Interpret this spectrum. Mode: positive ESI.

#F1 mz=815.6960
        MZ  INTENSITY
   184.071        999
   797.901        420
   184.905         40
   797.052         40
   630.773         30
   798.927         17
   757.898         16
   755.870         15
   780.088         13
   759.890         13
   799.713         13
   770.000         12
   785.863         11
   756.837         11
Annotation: Fragments are those of a sphingomyelin. Mass fits SM 42:1;O2, C47H95N2O6P, as [M+H]+. RT 69.1 min.

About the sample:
Organism: Homo sapiens
Instrument: LTQ Orbitrap Velos
This injection: material: primary lung fibroblasts; treatment: mock infection (control); time: 24 h; method: lipidomics LC-MS/MS, HSST3 column, positive mode
Title: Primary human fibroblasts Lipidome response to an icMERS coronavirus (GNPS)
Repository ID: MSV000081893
